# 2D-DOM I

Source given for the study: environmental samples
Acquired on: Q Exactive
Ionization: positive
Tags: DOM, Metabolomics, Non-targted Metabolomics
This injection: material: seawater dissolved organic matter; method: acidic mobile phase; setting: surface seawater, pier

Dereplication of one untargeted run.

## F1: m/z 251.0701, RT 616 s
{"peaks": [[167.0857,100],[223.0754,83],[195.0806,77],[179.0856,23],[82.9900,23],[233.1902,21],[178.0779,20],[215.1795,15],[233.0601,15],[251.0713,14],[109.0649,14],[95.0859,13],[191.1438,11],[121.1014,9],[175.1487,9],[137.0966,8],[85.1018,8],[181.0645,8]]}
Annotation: Likely formula C16H10O3 ([M+H]+, ion C16H11O3+).
Peaks:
  251.0713 = precursor
  233.0601 = C16H9O2+ (H2O lost)
  223.0754 = C15H11O2+ (CO lost)
  195.0806 = C14H11O+ (C2O2 lost)
  181.0645 = C13H9O+ (C3H2O2 lost)
  179.0856 = C14H11+ (C2O3 lost)
  178.0779 = C14H10+•
  167.0857 = C13H11+ (C3O3 lost)
Chance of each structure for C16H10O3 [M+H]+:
  2-oxo-3-phenylchromene-4-carbaldehyde, O=Cc1c(-c2ccccc2)c(=O)oc2ccccc12: 17%
  2,3-Diphenylmaleic anhydride, O=C1OC(=O)C(c2ccccc2)=C1c1ccccc1: 9%
  1-oxo-4-phenylisochromene-3-carbaldehyde, O=Cc1oc(=O)c2ccccc2c1-c1ccccc1: 5%
  O=Cc1ccccc1-c1cc2ccccc2oc1=O (in silico): 3%
  other: 66%

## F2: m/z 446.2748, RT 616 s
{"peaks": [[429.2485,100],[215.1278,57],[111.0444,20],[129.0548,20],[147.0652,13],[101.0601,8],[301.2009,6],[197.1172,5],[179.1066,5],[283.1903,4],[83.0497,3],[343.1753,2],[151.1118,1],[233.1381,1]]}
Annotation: Composition C22H40NO8+; not identified further.
Peaks:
  429.2485 = C22H37O8+ (NH3 lost)
  301.2009 = C16H29O5+
  283.1903 = C16H27O4+
  215.1278 = C11H19O4+
  197.1172 = C11H17O3+
  179.1066 = C11H15O2+
  147.0652 = C6H11O4+
  129.0548 = C6H9O3+
  111.0444 = C6H7O2+
  101.0601 = C5H9O2+

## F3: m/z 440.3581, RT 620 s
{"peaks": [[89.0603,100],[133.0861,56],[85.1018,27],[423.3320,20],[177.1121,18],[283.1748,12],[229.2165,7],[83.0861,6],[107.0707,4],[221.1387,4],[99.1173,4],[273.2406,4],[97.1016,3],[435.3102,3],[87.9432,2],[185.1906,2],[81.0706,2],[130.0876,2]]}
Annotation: Likely formula C22H46O7 ([M+NH4]+, ion C22H50NO7+). Class: Organooxygen compounds.
Peaks:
  423.3320 = C22H47O7+ (NH3 lost)
  229.2165 = C14H29O2+
  177.1121 = C8H17O4+
  133.0861 = C6H13O3+
  107.0707 = C4H11O3+
  89.0603 = C4H9O2+
  85.1018 = C6H13+
  83.0861 = C6H11+
Chance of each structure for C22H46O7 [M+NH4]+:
  CCCCCCCCCCOCCOCCOCCOCCOCCOCCO: 45%
  CC(C)CCCCCCCOCCOCCOCCOCCOCCOCCO: 6%
  other: 49%

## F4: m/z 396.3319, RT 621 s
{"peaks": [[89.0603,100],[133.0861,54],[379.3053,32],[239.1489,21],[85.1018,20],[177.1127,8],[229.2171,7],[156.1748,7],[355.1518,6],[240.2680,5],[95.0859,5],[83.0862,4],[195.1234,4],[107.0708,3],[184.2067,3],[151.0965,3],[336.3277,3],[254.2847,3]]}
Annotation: Likely formula C20H42O6 ([M+NH4]+, ion C20H46NO6+). Class: Organooxygen compounds.
Peaks:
  379.3053 = C20H43O6+ (NH3 lost)
  239.1489 = C10H23O6+
  177.1127 = C8H17O4+
  156.1748 = C10H22N+
  133.0861 = C6H13O3+
  95.0859 = C7H11+
  89.0603 = C4H9O2+
  85.1018 = C6H13+
  83.0862 = C6H11+
Chance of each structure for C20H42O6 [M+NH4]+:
  2-[2-[2-[2-(2-decoxyethoxy)ethoxy]ethoxy]ethoxy]ethanol, CCCCCCCCCCOCCOCCOCCOCCOCCO: 52%
  CCCCC(C)CCCCOCCOCCOCCOCCOCCO: 6%
  CCCCCCC(C)CCOCCOCCOCCOCCOCCO: 5%
  CC(C)CCCCCCCOCCOCCOCCOCCOCCO: 4%
  CCCCCC(C)CCCOCCOCCOCCOCCOCCO: 4%
  other: 29%

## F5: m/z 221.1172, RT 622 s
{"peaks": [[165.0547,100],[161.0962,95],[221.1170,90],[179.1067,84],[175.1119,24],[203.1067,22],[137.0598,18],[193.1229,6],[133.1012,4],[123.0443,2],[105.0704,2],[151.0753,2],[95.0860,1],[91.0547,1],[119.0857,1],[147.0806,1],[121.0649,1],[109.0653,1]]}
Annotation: Composition C13H17O3+; not identified further.
Peaks:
  221.1170 = precursor
  203.1067 = C13H15O2+ (H2O lost)
  193.1229 = C12H17O2+ (CO lost)
  179.1067 = C11H15O2+ (C2H2O lost)
  175.1119 = C12H15O+ (CH2O2 lost)
  165.0547 = C9H9O3+ (C4H8 lost)
  161.0962 = C11H13O+ (C2H4O2 lost)
  137.0598 = C8H9O2+ (C5H8O lost)
  133.1012 = C10H13+ (C3H4O3 lost)

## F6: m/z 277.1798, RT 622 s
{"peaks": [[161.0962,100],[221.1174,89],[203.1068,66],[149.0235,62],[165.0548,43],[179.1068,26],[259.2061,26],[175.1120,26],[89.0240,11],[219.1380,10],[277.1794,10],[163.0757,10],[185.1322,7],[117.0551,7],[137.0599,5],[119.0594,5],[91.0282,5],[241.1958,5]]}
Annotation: Composition C17H25O3+; not identified further.
Peaks:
  277.1794 = precursor
  221.1174 = C13H17O3+ (C4H8 lost)
  219.1380 = C14H19O2+ (C3H6O lost)
  203.1068 = C13H15O2+ (C4H10O lost)
  185.1322 = C14H17+ (C3H8O3 lost)
  179.1068 = C11H15O2+ (C6H10O lost)
  175.1120 = C12H15O+
  165.0548 = C9H9O3+
  163.0757 = C10H11O2+
  161.0962 = C11H13O+
  149.0235 = C8H5O3+
  137.0599 = C8H9O2+
  117.0551 = C5H9O3+
  89.0240 = C3H5O3+

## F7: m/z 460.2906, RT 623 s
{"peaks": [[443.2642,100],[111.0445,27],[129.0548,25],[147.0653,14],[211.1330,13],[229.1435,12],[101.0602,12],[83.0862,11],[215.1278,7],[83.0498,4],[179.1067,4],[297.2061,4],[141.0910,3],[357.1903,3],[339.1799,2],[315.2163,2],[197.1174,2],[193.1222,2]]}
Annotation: Likely formula C23H38O8 ([M+NH4]+, ion C23H42NO8+).
Peaks:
  443.2642 = C23H39O8+ (NH3 lost)
  229.1435 = C12H21O4+
  215.1278 = C11H19O4+
  211.1330 = C12H19O3+
  147.0653 = C6H11O4+
  129.0548 = C6H9O3+
  111.0445 = C6H7O2+
  101.0602 = C5H9O2+
  83.0862 = C6H11+
Chance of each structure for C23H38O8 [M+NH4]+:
  CC1(C)COC(=O)CCCCC(=O)OCCCCCCOC(=O)CCCCC(=O)OC1: 26%
  CC1(C)CCOC(=O)CCCCC(=O)OCC(C)(C)COC(=O)CCCCC(=O)OC1 (in silico): 12%
  other: 62%

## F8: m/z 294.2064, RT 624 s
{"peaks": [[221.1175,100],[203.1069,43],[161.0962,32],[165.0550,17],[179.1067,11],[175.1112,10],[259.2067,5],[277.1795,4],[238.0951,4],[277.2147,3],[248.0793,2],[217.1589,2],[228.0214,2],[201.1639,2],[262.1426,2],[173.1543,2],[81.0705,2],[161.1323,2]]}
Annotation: Composition C17H28NO3+; not identified further.
Peaks:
  221.1175 = C13H17O3+ (C4H11N lost)
  179.1067 = C11H15O2+
  175.1112 = C12H15O+
  165.0550 = C9H9O3+
  161.0962 = C11H13O+

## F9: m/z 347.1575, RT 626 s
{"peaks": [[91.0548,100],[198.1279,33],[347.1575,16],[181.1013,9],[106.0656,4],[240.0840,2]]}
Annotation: Likely formula C22H22N2S ([M+H]+, ion C22H23N2S+).
Peaks:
  347.1575 = precursor
  198.1279 = C14H16N+
  181.1013 = C14H13+
  106.0656 = C7H8N+
  91.0548 = C7H7+
Chance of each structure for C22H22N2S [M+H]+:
  1,1,3-tribenzylthiourea, S=C(NCc1ccccc1)N(Cc1ccccc1)Cc1ccccc1: 26%
  other: 74%

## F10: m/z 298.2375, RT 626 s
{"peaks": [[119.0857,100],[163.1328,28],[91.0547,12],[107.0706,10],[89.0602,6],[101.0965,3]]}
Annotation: Likely formula C17H28O3 ([M+NH4]+, ion C17H32NO3+). Class: Benzene and substituted derivatives.
Peaks:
  163.1328 = C8H19O3+
  119.0857 = C9H11+
  107.0706 = C4H11O3+
  91.0547 = C7H7+
Chance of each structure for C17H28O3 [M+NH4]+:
  CCCCOCCOCCOC(C)(C)c1ccccc1 (in silico): 14%
  other: 86%

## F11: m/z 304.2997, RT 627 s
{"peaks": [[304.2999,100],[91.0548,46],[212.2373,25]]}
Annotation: Benzododecinium, CCCCCCCCCCCC[N+](C)(C)Cc1ccccc1 or a close isomer (C21H38N, [M]+).
Peaks:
  304.2999 = precursor
  212.2373 = C14H30N+ (C7H8 lost)
  91.0548 = C7H7+
Chance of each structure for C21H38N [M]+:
  Benzododecinium, CCCCCCCCCCCC[N+](C)(C)Cc1ccccc1: 97%
  other: 3%

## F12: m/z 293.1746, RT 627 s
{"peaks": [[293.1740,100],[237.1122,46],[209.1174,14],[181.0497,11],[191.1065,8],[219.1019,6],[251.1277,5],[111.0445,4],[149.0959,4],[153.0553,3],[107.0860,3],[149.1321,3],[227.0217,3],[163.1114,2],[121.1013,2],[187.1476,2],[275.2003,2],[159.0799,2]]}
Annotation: Composition C17H25O4+; not identified further.
Peaks:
  293.1740 = precursor
  251.1277 = C14H19O4+ (C3H6 lost)
  237.1122 = C13H17O4+ (C4H8 lost)
  219.1019 = C13H15O3+ (C4H10O lost)
  209.1174 = C12H17O3+ (C5H8O lost)
  191.1065 = C12H15O2+
  187.1476 = C14H19+
  181.0497 = C9H9O4+
  163.1114 = C11H15O+
  159.0799 = C11H11O+
  153.0553 = C8H9O3+
  149.1321 = C11H17+
  149.0959 = C10H13O+
  121.1013 = C9H13+
  111.0445 = C6H7O2+
  107.0860 = C8H11+

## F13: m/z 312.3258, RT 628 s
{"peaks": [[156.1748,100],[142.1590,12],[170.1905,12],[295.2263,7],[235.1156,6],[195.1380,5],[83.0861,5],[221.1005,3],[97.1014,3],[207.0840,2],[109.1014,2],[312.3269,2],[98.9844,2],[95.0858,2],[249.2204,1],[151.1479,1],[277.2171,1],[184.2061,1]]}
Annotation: Composition C20H42NO+; not identified further.
Peaks:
  312.3269 = precursor
  170.1905 = C11H24N+
  156.1748 = C10H22N+
  142.1590 = C9H20N+
  83.0861 = C6H11+

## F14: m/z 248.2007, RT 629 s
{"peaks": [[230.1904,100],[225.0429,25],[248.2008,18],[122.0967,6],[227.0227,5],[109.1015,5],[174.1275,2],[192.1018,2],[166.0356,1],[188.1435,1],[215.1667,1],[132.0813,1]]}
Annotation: Likely formula C16H25NO ([M+H]+, ion C16H26NO+).
Peaks:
  248.2008 = precursor
  230.1904 = C16H24N+ (H2O lost)
  122.0967 = C8H12N+
  109.1015 = C8H13+

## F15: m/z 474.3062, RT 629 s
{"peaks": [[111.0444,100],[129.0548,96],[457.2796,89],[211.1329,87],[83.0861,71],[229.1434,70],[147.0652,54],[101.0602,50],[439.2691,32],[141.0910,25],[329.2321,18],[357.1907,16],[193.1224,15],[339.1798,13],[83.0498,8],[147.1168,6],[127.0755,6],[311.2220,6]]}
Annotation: Composition C24H44NO8+; not identified further.
Peaks:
  457.2796 = C24H41O8+ (NH3 lost)
  439.2691 = C24H39O7+ (H2O + NH3 lost)
  357.1907 = C18H29O7+
  311.2220 = C18H31O4+
  229.1434 = C12H21O4+
  211.1329 = C12H19O3+
  193.1224 = C12H17O2+
  147.1168 = C11H15+
  147.0652 = C6H11O4+
  141.0910 = C8H13O2+
  129.0548 = C6H9O3+
  127.0755 = C7H11O2+
  111.0444 = C6H7O2+
  101.0602 = C5H9O2+
  83.0861 = C6H11+
  83.0498 = C5H7O+

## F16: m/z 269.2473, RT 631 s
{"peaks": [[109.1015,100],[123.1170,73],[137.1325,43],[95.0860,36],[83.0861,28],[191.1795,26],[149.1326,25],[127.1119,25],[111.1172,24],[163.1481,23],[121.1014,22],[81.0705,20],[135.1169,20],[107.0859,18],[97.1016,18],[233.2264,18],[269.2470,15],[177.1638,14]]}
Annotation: Composition C17H33O2+; not identified further.
Peaks:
  269.2470 = precursor
  233.2264 = C17H29+ (2 H2O lost)
  191.1795 = C14H23+ (C3H10O2 lost)
  137.1325 = C10H17+
  135.1169 = C10H15+
  127.1119 = C8H15O+
  123.1170 = C9H15+
  121.1014 = C9H13+
  111.1172 = C8H15+
  109.1015 = C8H13+
  107.0859 = C8H11+
  97.1016 = C7H13+
  95.0860 = C7H11+
  83.0861 = C6H11+
  81.0705 = C6H9+

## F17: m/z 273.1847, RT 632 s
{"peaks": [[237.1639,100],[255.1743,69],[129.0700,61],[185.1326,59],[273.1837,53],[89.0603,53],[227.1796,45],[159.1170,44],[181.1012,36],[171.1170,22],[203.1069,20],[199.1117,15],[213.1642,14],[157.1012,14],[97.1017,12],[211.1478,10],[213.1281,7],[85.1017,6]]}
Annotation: Unknown.

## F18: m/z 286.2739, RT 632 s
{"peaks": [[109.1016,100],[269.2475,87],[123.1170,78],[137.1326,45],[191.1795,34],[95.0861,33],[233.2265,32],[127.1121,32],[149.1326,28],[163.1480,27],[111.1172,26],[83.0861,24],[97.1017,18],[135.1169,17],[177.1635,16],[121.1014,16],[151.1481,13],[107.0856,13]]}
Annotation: Likely formula C17H32O2 ([M+NH4]+, ion C17H36NO2+).
Peaks:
  269.2475 = C17H33O2+ (NH3 lost)
  233.2265 = C17H29+ (2 H2O + NH3 lost)
  191.1795 = C14H23+ (C3H13NO2 lost)
  151.1481 = C11H19+
  149.1326 = C11H17+
  137.1326 = C10H17+
  135.1169 = C10H15+
  127.1121 = C8H15O+
  123.1170 = C9H15+
  121.1014 = C9H13+
  111.1172 = C8H15+
  109.1016 = C8H13+
  107.0856 = C8H11+
  97.1017 = C7H13+
  95.0861 = C7H11+
  83.0861 = C6H11+

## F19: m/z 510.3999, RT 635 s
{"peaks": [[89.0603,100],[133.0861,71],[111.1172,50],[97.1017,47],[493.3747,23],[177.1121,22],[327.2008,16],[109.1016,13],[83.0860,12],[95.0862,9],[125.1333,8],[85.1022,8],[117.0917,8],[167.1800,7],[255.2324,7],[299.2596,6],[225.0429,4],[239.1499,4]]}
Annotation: Likely formula C26H52O8 ([M+NH4]+, ion C26H56NO8+). Class: Organooxygen compounds.
Peaks:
  493.3747 = C26H53O8+ (NH3 lost)
  255.2324 = C16H31O2+
  177.1121 = C8H17O4+
  167.1800 = C12H23+
  133.0861 = C6H13O3+
  125.1333 = C9H17+
  117.0917 = C6H13O2+
  111.1172 = C8H15+
  109.1016 = C8H13+
  97.1017 = C7H13+
  95.0862 = C7H11+
  89.0603 = C4H9O2+
  85.1022 = C6H13+
  83.0860 = C6H11+
Chance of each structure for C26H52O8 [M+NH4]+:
  CCCCCCCCC=CCCOCCOCCOCCOCCOCCOCCOCCO (in silico): 12%
  2-decyl-1,4,7,10,13,16,19,22-octaoxacyclotetracosane, CCCCCCCCCCC1COCCOCCOCCOCCOCCOCCOCCO1: 5%
  other: 83%

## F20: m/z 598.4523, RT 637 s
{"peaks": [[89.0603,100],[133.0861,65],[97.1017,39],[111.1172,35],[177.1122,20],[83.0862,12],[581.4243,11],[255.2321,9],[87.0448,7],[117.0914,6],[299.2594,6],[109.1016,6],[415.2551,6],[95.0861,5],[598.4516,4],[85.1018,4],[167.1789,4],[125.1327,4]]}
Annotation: Level 3: related to the [M+NH4]+ ion of Polidocanol, CCCCCCCCCCCCOCCOCCOCCOCCOCCOCCOCCOCCOCCO, with -H2 (-2.0157 Da). That gives C30H60O10 ([M+NH4]+). Likely change: two fewer hydrogens (one more ring or double bond). The formula is firmer than the structure.
Peaks:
  598.4516 = precursor
  415.2551 = C18H39O10+
  299.2594 = C18H35O3+
  255.2321 = C16H31O2+
  177.1122 = C8H17O4+
  167.1789 = C12H23+
  133.0861 = C6H13O3+
  125.1327 = C9H17+
  117.0914 = C6H13O2+
  111.1172 = C8H15+
  109.1016 = C8H13+
  97.1017 = C7H13+
  95.0861 = C7H11+
  89.0603 = C4H9O2+
  87.0448 = C4H7O2+
  85.1018 = C6H13+
  83.0862 = C6H11+

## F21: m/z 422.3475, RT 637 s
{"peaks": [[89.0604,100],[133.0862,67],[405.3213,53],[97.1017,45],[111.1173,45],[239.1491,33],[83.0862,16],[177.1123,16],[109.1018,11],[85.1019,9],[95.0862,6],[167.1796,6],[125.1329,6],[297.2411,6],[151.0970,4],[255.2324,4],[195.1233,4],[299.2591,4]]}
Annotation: Likely formula C22H44O6 ([M+NH4]+, ion C22H48NO6+). Class: Organooxygen compounds.
Peaks:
  405.3213 = C22H45O6+ (NH3 lost)
  239.1491 = C10H23O6+
  195.1233 = C8H19O5+
  167.1796 = C12H23+
  151.0970 = C6H15O4+
  125.1329 = C9H17+
  111.1173 = C8H15+
  109.1018 = C8H13+
  97.1017 = C7H13+
  95.0862 = C7H11+
  85.1019 = C6H13+
  83.0862 = C6H11+
Chance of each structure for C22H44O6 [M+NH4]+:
  CCCCCCC=CCCCCOCCOCCOCCOCCOCCO (in silico): 14%
  other: 86%

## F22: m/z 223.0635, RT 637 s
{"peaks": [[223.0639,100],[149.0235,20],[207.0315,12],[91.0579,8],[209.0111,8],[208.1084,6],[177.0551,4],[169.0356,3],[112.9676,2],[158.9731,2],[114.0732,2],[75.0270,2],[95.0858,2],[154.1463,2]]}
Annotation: No annotation.

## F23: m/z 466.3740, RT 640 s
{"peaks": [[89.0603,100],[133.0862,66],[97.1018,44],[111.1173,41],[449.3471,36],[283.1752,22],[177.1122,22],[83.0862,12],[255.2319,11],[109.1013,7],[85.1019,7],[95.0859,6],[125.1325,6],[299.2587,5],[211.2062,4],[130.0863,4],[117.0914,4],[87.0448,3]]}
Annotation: Likely formula C24H48O7 ([M+NH4]+, ion C24H52NO7+). Class: Organooxygen compounds.
Peaks:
  449.3471 = C24H49O7+ (NH3 lost)
  283.1752 = C12H27O7+
  255.2319 = C16H31O2+
  125.1325 = C9H17+
  111.1173 = C8H15+
  109.1013 = C8H13+
  97.1018 = C7H13+
  95.0859 = C7H11+
  85.1019 = C6H13+
  83.0862 = C6H11+
Chance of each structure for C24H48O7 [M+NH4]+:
  CCCCCCCCCCC=COCCOCCOCCOCCOCCOCCO (in silico): 8%
  OCCOCCOCCOCCOCCOCCOC1CCCCCCCCCCC1 (in silico): 5%
  other: 87%

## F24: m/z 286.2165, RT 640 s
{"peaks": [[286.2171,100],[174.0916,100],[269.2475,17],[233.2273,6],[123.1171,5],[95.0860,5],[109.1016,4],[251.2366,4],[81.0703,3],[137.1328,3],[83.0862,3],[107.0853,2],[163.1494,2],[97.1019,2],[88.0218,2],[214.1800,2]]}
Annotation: Composition C19H28NO+; not identified further.
Peaks:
  286.2171 = precursor
  174.0916 = C11H12NO+
  123.1171 = C9H15+
  109.1016 = C8H13+
  95.0860 = C7H11+

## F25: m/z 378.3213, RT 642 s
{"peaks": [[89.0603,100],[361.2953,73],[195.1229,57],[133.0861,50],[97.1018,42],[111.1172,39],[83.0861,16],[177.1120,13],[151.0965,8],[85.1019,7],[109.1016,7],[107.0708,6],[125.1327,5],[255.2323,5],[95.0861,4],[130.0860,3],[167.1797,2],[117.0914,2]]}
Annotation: Likely formula C20H40O5 ([M+NH4]+, ion C20H44NO5+).
Peaks:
  361.2953 = C20H41O5+ (NH3 lost)
  195.1229 = C8H19O5+
  151.0965 = C6H15O4+
  125.1327 = C9H17+
  111.1172 = C8H15+
  109.1016 = C8H13+
  107.0708 = C4H11O3+
  97.1018 = C7H13+
  85.1019 = C6H13+
  83.0861 = C6H11+
Chance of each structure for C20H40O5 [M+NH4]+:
  CCCCCCCCC=CCCOCCOCCOCCOCCO (in silico): 8%
  2-decyl-1,4,7,10,13-pentaoxacyclopentadecane, CCCCCCCCCCC1COCCOCCOCCOCCO1: 5%
  other: 87%

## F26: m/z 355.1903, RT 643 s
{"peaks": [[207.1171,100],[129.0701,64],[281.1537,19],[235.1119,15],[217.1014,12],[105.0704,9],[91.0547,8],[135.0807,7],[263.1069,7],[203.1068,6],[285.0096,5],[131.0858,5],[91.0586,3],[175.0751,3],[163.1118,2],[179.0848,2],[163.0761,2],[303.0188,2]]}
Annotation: Composition C22H27O4+; not identified further. Possibly formed in the source.
Peaks:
  281.1537 = C19H21O2+ (C3H6O2 lost)
  235.1119 = C17H15O+
  207.1171 = C16H15+
  203.1068 = C13H15O2+
  135.0807 = C9H11O+
  131.0858 = C10H11+
  129.0701 = C10H9+
  105.0704 = C8H9+
  91.0547 = C7H7+

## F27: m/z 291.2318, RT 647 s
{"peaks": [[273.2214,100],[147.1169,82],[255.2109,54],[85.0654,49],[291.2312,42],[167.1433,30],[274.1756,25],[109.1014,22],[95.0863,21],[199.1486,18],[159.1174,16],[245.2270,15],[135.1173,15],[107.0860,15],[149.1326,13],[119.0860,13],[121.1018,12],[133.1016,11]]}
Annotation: Composition C19H31O2+; not identified further.
Peaks:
  291.2312 = precursor
  273.2214 = C19H29O+ (H2O lost)
  255.2109 = C19H27+ (2 H2O lost)
  245.2270 = C18H29+ (CH2O2 lost)
  167.1433 = C11H19O+
  159.1174 = C12H15+
  149.1326 = C11H17+
  147.1169 = C11H15+
  135.1173 = C10H15+
  133.1016 = C10H13+
  121.1018 = C9H13+
  119.0860 = C9H11+
  109.1014 = C8H13+
  107.0860 = C8H11+
  95.0863 = C7H11+
  85.0654 = C5H9O+

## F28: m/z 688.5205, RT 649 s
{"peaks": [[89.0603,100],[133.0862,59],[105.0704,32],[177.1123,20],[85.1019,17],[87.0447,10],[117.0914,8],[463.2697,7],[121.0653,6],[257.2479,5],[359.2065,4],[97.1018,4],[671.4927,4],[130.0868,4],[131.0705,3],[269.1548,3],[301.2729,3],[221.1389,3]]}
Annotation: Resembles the [M+NH4]+ spectrum of Polidocanol (CCCCCCCCCCCCOCCOCCOCCOCCOCCOCCOCCOCCOCCO, m/z 600.4681); the precursor differs by +C4H8O2. Formula C34H70O12, [M+NH4]+. The scaffold is a hypothesis.
Peaks:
  257.2479 = C16H33O2+
  221.1389 = C10H21O5+
  177.1123 = C8H17O4+
  133.0862 = C6H13O3+
  131.0705 = C6H11O3+
  117.0914 = C6H13O2+
  97.1018 = C7H13+
  89.0603 = C4H9O2+
  87.0447 = C4H7O2+
  85.1019 = C6H13+

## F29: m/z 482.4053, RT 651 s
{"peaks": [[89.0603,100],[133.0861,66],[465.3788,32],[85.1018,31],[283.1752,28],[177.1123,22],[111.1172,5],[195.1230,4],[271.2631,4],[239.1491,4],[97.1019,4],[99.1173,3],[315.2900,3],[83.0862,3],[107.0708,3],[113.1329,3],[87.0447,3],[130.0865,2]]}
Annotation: Likely formula C25H52O7 ([M+NH4]+, ion C25H56NO7+).
Peaks:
  465.3788 = C25H53O7+ (NH3 lost)
  283.1752 = C12H27O7+
  111.1172 = C8H15+
  85.1018 = C6H13+
Chance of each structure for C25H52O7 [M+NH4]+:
  CCCCCCCCCCCCCOCCOCCOCCOCCOCCOCCO: 30%
  CC(C)CCCCCCCCCCOCCOCCOCCOCCOCCOCCO: 9%
  other: 61%
